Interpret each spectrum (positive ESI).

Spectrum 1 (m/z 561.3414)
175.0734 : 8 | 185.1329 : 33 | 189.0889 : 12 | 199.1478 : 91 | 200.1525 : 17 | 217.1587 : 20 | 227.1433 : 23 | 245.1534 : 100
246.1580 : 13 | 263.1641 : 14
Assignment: Fragments: 245.1534 C16H21O2+, 227.1433 C16H19O+, 199.1478 C15H19+, 185.1329 C14H17+. The ion is C32H49O8+. Confidence 1.00. It comes off at 265 s.
Chance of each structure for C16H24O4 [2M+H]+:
CC1CCCC=CC2CC(O)CC2C(O)C=CC(=O)O1 (13%)
something else (87%)

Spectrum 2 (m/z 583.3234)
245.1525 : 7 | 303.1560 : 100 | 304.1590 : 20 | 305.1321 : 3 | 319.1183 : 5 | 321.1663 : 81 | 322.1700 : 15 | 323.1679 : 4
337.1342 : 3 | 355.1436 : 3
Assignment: Assigned ions: 321.1663 C16H26NaO5+, 303.1560 C16H24NaO4+. The ion is C32H48NaO8+. Confidence 0.95. It comes off at 265 s.

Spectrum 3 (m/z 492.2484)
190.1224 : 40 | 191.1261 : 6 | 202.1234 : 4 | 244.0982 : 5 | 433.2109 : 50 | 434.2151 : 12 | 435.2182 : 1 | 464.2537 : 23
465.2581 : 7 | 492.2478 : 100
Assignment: Assigned ions: 464.2537 C27H34N3O4+, 433.2109 C26H29N2O4+, 202.1234 C13H16NO+, 190.1224 C12H16NO+. Ion C28H34N3O5+, likely [M+H]+ of C28H33N3O5; structure open. Confidence 0.92. It comes off at 315 s.
Chance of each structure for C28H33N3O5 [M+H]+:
Paraherquamide H, CC1CC(=O)N2CC34CC5(C(O)=Nc6c5ccc5c6OC=CC(C)(C)O5)C(C)(C)C3CC12C(=O)N4C (7%)
Mangrovamide D, CC1CC23CC4C(CN2C1=O)(CC1(C(=O)Nc2c1ccc1c2C(=O)CC(C)(C)O1)C4(C)C)N(C)C3=O (6%)
Paraherquamide D, CN1C(=O)C23CC4C1(CN2CCC31CO1)CC1(C(=O)Nc2c1ccc1c2OC=CC(C)(C)O1)C4(C)C (4%)
something else (83%)

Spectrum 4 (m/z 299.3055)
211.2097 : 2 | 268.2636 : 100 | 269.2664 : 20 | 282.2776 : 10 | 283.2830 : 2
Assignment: Fragments: 282.2776 C18H36NO+, 268.2636 C17H34NO+. The ion is C18H39N2O+. Confidence 1.00. It comes off at 356 s.

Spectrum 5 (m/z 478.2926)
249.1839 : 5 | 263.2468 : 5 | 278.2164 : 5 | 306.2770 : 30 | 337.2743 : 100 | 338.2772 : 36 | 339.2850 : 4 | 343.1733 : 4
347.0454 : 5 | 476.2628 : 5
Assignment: Fragments: 337.2743 C21H37O3+, 249.1839 C16H25O2+. Level 3: LPE 18:2 | C23H44NO7P | [M+H]+. It comes off at 377 s.

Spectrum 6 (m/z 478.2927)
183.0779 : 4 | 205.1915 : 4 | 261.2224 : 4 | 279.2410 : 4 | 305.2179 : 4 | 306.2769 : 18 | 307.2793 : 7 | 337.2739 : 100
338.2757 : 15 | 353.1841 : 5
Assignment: Fragments are those of a lysophosphatidylethanolamine. Mass fits LPE 18:2, C23H44NO7P, as [M+H]+. It comes off at 378 s.

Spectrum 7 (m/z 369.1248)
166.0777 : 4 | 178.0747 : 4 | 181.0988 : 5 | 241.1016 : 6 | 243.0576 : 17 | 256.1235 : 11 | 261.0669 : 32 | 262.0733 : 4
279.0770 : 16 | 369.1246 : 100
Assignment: Peaks explained: 279.0770 C14H16O4P+, 261.0669 C14H14O3P+, 241.1016 C19H13+. The ion is C21H22O4P+. Likely class: Organic phosphoric acids and derivatives. Confidence 1.00. It comes off at 446 s.

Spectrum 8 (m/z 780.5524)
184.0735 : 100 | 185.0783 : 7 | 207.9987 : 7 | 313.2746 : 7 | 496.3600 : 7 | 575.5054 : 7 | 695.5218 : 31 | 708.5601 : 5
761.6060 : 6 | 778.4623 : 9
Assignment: [M+H]+ of PC 36:5, C44H78NO8P (rule-based lipid annotation). It comes off at 472 s.

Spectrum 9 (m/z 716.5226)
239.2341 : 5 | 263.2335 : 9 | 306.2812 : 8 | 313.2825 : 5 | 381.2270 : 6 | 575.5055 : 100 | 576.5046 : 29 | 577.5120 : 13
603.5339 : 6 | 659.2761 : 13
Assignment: Fragments are those of a phosphatidylethanolamine. Mass fits PE 34:2, C39H74NO8P, as [M+H]+. It comes off at 506 s.

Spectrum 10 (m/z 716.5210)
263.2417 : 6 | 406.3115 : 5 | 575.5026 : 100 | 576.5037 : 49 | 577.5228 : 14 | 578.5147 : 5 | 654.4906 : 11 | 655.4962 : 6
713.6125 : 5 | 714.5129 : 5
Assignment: Assigned ions: 578.5147 C36H68NO4+, 575.5026 C37H67O4+. Lipid: PE 34:2 (C39H74NO8P, [M+H]+). It comes off at 511 s.

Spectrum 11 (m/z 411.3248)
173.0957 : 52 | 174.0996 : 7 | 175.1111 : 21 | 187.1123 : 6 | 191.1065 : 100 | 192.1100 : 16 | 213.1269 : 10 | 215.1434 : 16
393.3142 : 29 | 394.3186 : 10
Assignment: The ion is C28H43O2+. Likely class: Steroids and steroid derivatives. Confidence 1.00. It comes off at 511 s.

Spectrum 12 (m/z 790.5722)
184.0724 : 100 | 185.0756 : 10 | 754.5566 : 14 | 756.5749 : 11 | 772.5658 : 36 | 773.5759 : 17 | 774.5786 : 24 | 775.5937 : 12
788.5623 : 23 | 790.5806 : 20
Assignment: Assigned ions: 772.5658 C46H79NO6P+, 184.0724 C5H15NO4P+. Lipid: PC O-38:7 (C46H80NO7P, [M+H]+). It comes off at 515 s.

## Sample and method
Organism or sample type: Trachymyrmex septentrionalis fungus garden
Instrument: maXis
Extract: dichloromethane/methanol
Method: C18 reversed phase, ESI, maXis Q-TOF
Material: fungus garden
Study: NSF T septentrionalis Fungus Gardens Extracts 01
